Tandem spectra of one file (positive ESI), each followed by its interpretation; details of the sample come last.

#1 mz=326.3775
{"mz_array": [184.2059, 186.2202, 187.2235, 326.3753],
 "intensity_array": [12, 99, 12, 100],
 "ion": ["C12H26N+", "C12H28N+", "", "C22H48N+ (precursor)"]}
Assignment: [M]+ of C22H48N: Didecyl-dimethylammonium, CCCCCCCCCC[N+](C)(C)CCCCCCCCCC, or an isomer much like it. Likely class: Organonitrogen compounds. tR 13.2 min.
Candidates for C22H48N [M]+, with the chance of each: 0.96 Didecyl-dimethylammonium, CCCCCCCCCC[N+](C)(C)CCCCCCCCCC; 0.04 something else

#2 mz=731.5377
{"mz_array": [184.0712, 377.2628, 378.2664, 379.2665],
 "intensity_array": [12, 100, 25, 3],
 "ion": ["", "C21H38NaO4+", "", ""]}
Assignment: Ion formula C42H76NaO8+; adduct and structure open. tR 7.8 min.

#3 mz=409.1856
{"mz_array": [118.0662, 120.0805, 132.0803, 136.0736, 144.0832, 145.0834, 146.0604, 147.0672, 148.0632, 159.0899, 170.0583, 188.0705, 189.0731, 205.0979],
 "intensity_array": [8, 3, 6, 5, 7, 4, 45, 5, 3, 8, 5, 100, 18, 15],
 "ion": ["C8H8N+", "", "C9H10N+", "", "", "", "C9H8NO+", "C7H7N4+", "", "C10H11N2+", "", "C11H10NO2+", "", "C11H13N2O2+"]}
Assignment: Ion formula C22H25N4O4+; adduct and structure open. tR 2.4 min.
Candidates for C11H12N2O2 [2M+H]+, with the chance of each: 0.30 Tryptophan, NC(Cc1c[nH]c2ccccc12)C(=O)O; 0.70 something else

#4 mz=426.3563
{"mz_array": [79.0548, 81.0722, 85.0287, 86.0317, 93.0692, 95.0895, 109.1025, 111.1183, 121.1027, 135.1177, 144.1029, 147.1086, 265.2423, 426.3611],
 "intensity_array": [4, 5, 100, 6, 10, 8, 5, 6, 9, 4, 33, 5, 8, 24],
 "ion": ["C6H7+", "", "C4H5O2+", "", "C7H9+", "", "C8H13+", "C8H15+", "C9H13+", "C10H15+", "C7H14NO2+", "", "", "C25H48NO4+ (precursor)"]}
Assignment: Ion formula C25H48NO4+; adduct and structure open. Likely class: Fatty Acyls. tR 9.0 min.

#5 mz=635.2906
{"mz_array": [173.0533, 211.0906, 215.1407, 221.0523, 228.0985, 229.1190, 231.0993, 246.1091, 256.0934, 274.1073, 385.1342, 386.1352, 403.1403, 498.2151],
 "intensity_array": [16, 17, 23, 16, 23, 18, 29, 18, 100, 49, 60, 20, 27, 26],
 "ion": ["", "", "", "C5H9N4O6+", "C9H14N3O4+", "", "", "C9H16N3O5+", "C10H14N3O5+", "", "", "", "", ""]}
Assignment: C25H43N6O13+; most likely C25H42N6O13 as [M+H]+. No structure assigned. Likely class: Polypeptides. tR 2.7 min.

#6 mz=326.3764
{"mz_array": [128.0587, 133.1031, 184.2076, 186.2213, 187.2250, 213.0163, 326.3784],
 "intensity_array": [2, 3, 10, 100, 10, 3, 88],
 "ion": ["", "", "C12H26N+", "C12H28N+", "", "", "C22H48N+ (precursor)"]}
Assignment: [M]+ of C22H48N: Didecyl-dimethylammonium, CCCCCCCCCC[N+](C)(C)CCCCCCCCCC, or an isomer much like it. Likely class: Organonitrogen compounds. tR 13.0 min.
Candidates for C22H48N [M]+, with the chance of each: 0.96 Didecyl-dimethylammonium, CCCCCCCCCC[N+](C)(C)CCCCCCCCCC; 0.04 something else

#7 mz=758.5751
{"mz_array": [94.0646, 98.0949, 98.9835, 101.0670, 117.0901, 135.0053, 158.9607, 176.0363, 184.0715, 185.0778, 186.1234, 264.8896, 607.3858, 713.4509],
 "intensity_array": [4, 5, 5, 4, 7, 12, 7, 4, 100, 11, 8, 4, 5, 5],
 "ion": ["C6H8N+", "C6H12N+", "H4O4P+", "", "C6H13O2+", "", "", "", "C5H15NO4P+", "", "", "", "", ""]}
Assignment: Lipid PC 34:2 (C42H80NO8P, [M+H]+); chains and positions are not fixed. tR 11.8 min.

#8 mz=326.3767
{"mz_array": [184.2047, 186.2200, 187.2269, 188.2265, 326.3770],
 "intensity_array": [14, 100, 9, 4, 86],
 "ion": ["C12H26N+", "C12H28N+", "", "", "C22H48N+ (precursor)"]}
Assignment: [M]+ of C22H48N: Didecyl-dimethylammonium, CCCCCCCCCC[N+](C)(C)CCCCCCCCCC, or an isomer much like it. Likely class: Organonitrogen compounds. tR 11.9 min.
Candidates for C22H48N [M]+, with the chance of each: 0.96 Didecyl-dimethylammonium, CCCCCCCCCC[N+](C)(C)CCCCCCCCCC; 0.04 something else

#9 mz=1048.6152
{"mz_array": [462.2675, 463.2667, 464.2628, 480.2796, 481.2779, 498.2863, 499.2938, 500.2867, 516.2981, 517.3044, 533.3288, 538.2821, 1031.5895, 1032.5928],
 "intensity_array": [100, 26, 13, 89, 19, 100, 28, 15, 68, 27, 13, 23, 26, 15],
 "ion": ["", "", "", "", "", "", "", "", "", "", "", "", "C52H91N2O14S2+", "C51H90N3O14S2+"]}
Assignment: Ion formula C52H94N3O14S2+; adduct and structure open. Another ion of the same compound would help confirm this. tR 4.5 min.

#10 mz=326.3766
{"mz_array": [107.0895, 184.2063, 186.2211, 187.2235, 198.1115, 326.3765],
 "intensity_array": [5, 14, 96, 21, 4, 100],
 "ion": ["", "C12H26N+", "C12H28N+", "", "", "C22H48N+ (precursor)"]}
Assignment: [M]+ of C22H48N: Didecyl-dimethylammonium, CCCCCCCCCC[N+](C)(C)CCCCCCCCCC, or an isomer much like it. Likely class: Organonitrogen compounds. tR 10.8 min.
Candidates for C22H48N [M]+, with the chance of each: 0.96 Didecyl-dimethylammonium, CCCCCCCCCC[N+](C)(C)CCCCCCCCCC; 0.04 something else

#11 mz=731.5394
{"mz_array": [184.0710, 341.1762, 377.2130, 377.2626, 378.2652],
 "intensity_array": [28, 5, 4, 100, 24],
 "ion": ["", "C21H25O4+", "", "C21H38NaO4+", ""]}
Assignment: Ion formula C42H76NaO8+; adduct and structure open. tR 7.8 min.

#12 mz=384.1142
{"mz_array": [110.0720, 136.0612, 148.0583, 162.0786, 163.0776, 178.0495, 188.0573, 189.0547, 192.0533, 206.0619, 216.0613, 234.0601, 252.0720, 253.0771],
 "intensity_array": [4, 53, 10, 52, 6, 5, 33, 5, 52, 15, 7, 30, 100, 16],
 "ion": ["C5H8N3+", "", "", "", "", "C9H8NO3+", "", "C11H9O3+", "", "", "C7H10N3O5+", "", "C9H10N5O4+ from *n1cnc2c(NC(CC(=O)O)C(=O)O)ncnc21", ""]}
Assignment: C14H17N5O8, seen as [M+H]+; assigned to S-N6-succinyladenosine, O=C(O)CC(Nc1ncnc2c1ncn2C1OC(CO)C(O)C1O)C(=O)O. Likely class: Purine nucleosides. tR 2.3 min.
Candidates for C14H17N5O8 [M+H]+, with the chance of each: 0.93 S-N6-succinyladenosine, O=C(O)CC(Nc1ncnc2c1ncn2C1OC(CO)C(O)C1O)C(=O)O; 0.07 something else

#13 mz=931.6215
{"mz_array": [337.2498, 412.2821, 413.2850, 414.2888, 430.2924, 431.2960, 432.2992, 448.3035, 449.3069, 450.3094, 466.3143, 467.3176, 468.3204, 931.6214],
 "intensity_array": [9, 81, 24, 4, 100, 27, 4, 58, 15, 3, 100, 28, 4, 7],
 "ion": ["", "C26H38NO3+", "", "", "C26H40NO4+", "", "", "", "", "", "", "", "", "C52H87N2O12+ (precursor)"]}
Assignment: Ion formula C52H87N2O12+; adduct and structure open. Likely class: Steroids and steroid derivatives. tR 5.0 min.

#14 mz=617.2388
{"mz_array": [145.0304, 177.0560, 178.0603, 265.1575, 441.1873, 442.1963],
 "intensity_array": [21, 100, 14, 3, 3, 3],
 "ion": ["", "C10H9O3+", "", "", "", ""]}
Assignment: Ion formula C30H37N2O12+; adduct and structure open. tR 3.8 min.

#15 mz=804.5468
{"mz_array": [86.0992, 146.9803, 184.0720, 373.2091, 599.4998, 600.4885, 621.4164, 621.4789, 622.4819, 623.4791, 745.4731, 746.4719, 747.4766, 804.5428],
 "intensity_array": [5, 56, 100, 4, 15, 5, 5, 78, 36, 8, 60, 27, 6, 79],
 "ion": ["", "C2H5NaO4P+", "", "", "", "", "", "", "", "", "C41H71NaO8P+", "C40H70NNaO8P+", "", "C44H80NNaO8P+ (precursor)"]}
Assignment: Ion formula C44H80NNaO8P+; adduct and structure open. Likely class: Glycerophospholipids. tR 8.1 min.

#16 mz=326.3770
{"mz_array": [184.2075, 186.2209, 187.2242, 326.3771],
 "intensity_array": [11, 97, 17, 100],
 "ion": ["C12H26N+", "C12H28N+", "", "C22H48N+ (precursor)"]}
Assignment: [M]+ of C22H48N: Didecyl-dimethylammonium, CCCCCCCCCC[N+](C)(C)CCCCCCCCCC, or an isomer much like it. Likely class: Organonitrogen compounds. tR 11.4 min.
Candidates for C22H48N [M]+, with the chance of each: 0.96 Didecyl-dimethylammonium, CCCCCCCCCC[N+](C)(C)CCCCCCCCCC; 0.04 something else

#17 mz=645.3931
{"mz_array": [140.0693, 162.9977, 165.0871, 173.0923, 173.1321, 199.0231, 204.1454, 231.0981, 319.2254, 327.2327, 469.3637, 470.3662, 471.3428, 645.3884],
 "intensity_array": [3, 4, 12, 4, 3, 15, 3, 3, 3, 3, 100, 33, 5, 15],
 "ion": ["", "", "C8H14NaO2+", "", "", "", "", "", "", "", "C29H50NaO3+", "", "", ""]}
Assignment: C35H58NaO9+; most likely C35H58O9 as [M+Na]+. No structure assigned. tR 7.5 min.

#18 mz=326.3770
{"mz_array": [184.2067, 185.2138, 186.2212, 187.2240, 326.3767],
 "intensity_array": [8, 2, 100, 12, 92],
 "ion": ["C12H26N+", "", "C12H28N+", "", "C22H48N+ (precursor)"]}
Assignment: [M]+ of C22H48N: Didecyl-dimethylammonium, CCCCCCCCCC[N+](C)(C)CCCCCCCCCC, or an isomer much like it. tR 10.9 min.
Candidates for C22H48N [M]+, with the chance of each: 0.96 Didecyl-dimethylammonium, CCCCCCCCCC[N+](C)(C)CCCCCCCCCC; 0.04 something else

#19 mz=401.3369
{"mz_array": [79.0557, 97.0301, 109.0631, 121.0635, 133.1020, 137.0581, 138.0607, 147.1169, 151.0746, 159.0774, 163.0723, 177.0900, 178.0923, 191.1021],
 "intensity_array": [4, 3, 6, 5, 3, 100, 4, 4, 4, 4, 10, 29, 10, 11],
 "ion": ["C6H7+", "", "C7H9O+", "C8H9O+", "", "C8H9O2+", "", "", "C9H11O2+", "", "", "C11H13O2+", "", ""]}
Assignment: Ion formula C27H45O2+; adduct and structure open. Likely class: Prenol lipids. tR 7.2 min.
Candidates for C27H44O2 [M+H]+, with the chance of each: 0.30 CC(=CCCC1(C)CCc2cc(O)cc(C)c2O1)CCCC(C)CCCC(C)C; 0.70 something else

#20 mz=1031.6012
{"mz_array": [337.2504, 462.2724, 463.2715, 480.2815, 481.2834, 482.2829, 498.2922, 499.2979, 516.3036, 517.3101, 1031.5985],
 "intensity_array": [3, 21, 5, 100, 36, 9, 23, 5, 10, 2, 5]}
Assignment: Ion formula C52H91N2O14S2+; adduct and structure open. Likely class: Steroids and steroid derivatives. tR 3.9 min.
Candidates for C26H45NO7S [2M+H]+, with the chance of each: 0.30 taurohyocholic acid, CC(CCC(=O)NCCS(=O)(=O)O)C1CCC2C3C(O)C(O)C4CC(O)CCC4(C)C3CCC12C; 0.10 Taurocholic acid, CC(CCC(=O)NCCS(=O)(=O)O)C1CCC2C3C(O)CC4CC(O)CCC4(C)C3CC(O)C12C; 0.60 something else

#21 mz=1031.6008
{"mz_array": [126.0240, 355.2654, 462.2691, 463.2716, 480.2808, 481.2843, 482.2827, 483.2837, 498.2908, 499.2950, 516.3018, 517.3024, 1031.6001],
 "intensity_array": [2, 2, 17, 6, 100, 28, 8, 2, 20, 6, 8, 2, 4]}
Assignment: Ion formula C52H91N2O14S2+; adduct and structure open. Likely class: Steroids and steroid derivatives. tR 3.8 min.
Candidates for C26H45NO7S [2M+H]+, with the chance of each: 0.30 taurohyocholic acid, CC(CCC(=O)NCCS(=O)(=O)O)C1CCC2C3C(O)C(O)C4CC(O)CCC4(C)C3CCC12C; 0.10 Taurocholic acid, CC(CCC(=O)NCCS(=O)(=O)O)C1CCC2C3C(O)CC4CC(O)CCC4(C)C3CC(O)C12C; 0.60 something else

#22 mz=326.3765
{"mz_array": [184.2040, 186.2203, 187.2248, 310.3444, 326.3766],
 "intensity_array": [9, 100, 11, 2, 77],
 "ion": ["C12H26N+", "C12H28N+", "", "", "C22H48N+ (precursor)"]}
Assignment: [M]+ of C22H48N: Didecyl-dimethylammonium, CCCCCCCCCC[N+](C)(C)CCCCCCCCCC, or an isomer much like it. Likely class: Organonitrogen compounds. tR 11.9 min.
Candidates for C22H48N [M]+, with the chance of each: 0.96 Didecyl-dimethylammonium, CCCCCCCCCC[N+](C)(C)CCCCCCCCCC; 0.04 something else

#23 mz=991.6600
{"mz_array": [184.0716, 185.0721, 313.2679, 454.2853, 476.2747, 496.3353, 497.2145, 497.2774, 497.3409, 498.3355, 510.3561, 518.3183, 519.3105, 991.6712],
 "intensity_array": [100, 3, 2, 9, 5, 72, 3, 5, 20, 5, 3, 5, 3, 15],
 "ion": ["C5H15NO4P+", "", "", "", "", "", "", "", "", "", "", "", "", "C48H101N2O14P2+ (precursor)"]}
Assignment: Ion formula C48H101N2O14P2+; adduct and structure open. Likely class: Glycerophospholipids. tR 6.6 min.

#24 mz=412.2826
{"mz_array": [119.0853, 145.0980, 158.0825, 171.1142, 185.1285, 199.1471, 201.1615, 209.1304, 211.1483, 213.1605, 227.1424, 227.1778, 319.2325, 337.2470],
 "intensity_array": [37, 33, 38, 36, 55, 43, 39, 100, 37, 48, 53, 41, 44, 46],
 "ion": ["C9H11+", "", "C7H12NO3+", "", "", "C15H19+", "C15H21+", "C16H17+", "C16H19+", "", "C16H19O+", "C17H23+", "", ""]}
Assignment: Ion formula C26H38NO3+; adduct and structure open. May be an in-source fragment. tR 5.0 min.

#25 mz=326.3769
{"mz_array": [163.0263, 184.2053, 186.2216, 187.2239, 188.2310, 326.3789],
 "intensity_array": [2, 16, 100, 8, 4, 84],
 "ion": ["", "C12H26N+", "C12H28N+", "", "", "C22H48N+ (precursor)"]}
Assignment: [M]+ of C22H48N: Didecyl-dimethylammonium, CCCCCCCCCC[N+](C)(C)CCCCCCCCCC, or an isomer much like it. Likely class: Organonitrogen compounds. tR 13.0 min.
Candidates for C22H48N [M]+, with the chance of each: 0.96 Didecyl-dimethylammonium, CCCCCCCCCC[N+](C)(C)CCCCCCCCCC; 0.04 something else

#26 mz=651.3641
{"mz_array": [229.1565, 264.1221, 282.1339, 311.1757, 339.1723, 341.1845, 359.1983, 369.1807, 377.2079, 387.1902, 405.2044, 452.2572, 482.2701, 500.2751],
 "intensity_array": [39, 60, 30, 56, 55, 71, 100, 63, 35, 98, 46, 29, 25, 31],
 "ion": ["", "C14H18NO4+", "C14H20NO5+", "", "", "", "", "", "C20H29N2O5+", "", "C21H29N2O6+", "C19H38N3O9+", "", "C27H38N3O6+"]}
Assignment: C32H51N4O10+; most likely C32H50N4O10 as [M+H]+. No structure assigned. Likely class: Carboxylic acids and derivatives. tR 4.4 min.
Candidates for C32H50N4O10 [M+H]+, with the chance of each: 0.18 CC(C)CC(NC(=O)C(Cc1ccccc1)NCC(=O)C(O)C(O)C(O)CO)C(=O)NC(CC(C)C)C(=O)N1CCCC1C(=O)O (in silico); 0.82 something else

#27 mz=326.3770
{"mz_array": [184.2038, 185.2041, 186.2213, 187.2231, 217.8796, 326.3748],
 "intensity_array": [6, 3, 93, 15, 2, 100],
 "ion": ["C12H26N+", "", "C12H28N+", "", "", "C22H48N+ (precursor)"]}
Assignment: [M]+ of C22H48N: Didecyl-dimethylammonium, CCCCCCCCCC[N+](C)(C)CCCCCCCCCC, or an isomer much like it. tR 12.5 min.
Candidates for C22H48N [M]+, with the chance of each: 0.96 Didecyl-dimethylammonium, CCCCCCCCCC[N+](C)(C)CCCCCCCCCC; 0.04 something else

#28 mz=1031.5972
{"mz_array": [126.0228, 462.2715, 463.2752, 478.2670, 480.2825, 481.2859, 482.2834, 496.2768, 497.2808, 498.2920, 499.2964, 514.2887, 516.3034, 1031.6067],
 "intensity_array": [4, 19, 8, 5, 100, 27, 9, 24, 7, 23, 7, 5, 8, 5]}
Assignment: Ion formula C52H91N2O14S2+; adduct and structure open. Likely class: Steroids and steroid derivatives. tR 4.1 min.
Candidates for C26H45NO7S [2M+H]+, with the chance of each: 0.30 taurohyocholic acid, CC(CCC(=O)NCCS(=O)(=O)O)C1CCC2C3C(O)C(O)C4CC(O)CCC4(C)C3CCC12C; 0.10 Taurocholic acid, CC(CCC(=O)NCCS(=O)(=O)O)C1CCC2C3C(O)CC4CC(O)CCC4(C)C3CC(O)C12C; 0.60 something else

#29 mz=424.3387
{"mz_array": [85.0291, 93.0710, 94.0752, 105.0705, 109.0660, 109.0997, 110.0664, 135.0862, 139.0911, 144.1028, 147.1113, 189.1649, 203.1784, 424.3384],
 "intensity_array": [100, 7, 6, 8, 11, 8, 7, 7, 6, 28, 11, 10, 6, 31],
 "ion": ["C4H5O2+", "C7H9+", "", "C8H9+", "C7H9O+", "C8H13+", "", "", "", "C7H14NO2+", "", "C14H21+", "C15H23+", "C25H46NO4+ (precursor)"]}
Assignment: Ion formula C25H46NO4+; adduct and structure open. Likely class: Fatty Acyls. tR 7.8 min.

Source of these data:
Source: Mus musculus
MS platform: maXis
Run details: material: ileum; treatment: gavage of Glycocholic acid; background: antibiotic treated (ampicillin, vancomycin, neomycin, metronidazole); method: C18 reverse phase, ESI positive, maXis Impact HD; extract: methanol-water (7:3); health: healthy
Dataset: Antibiotic Mice All Tissue
MassIVE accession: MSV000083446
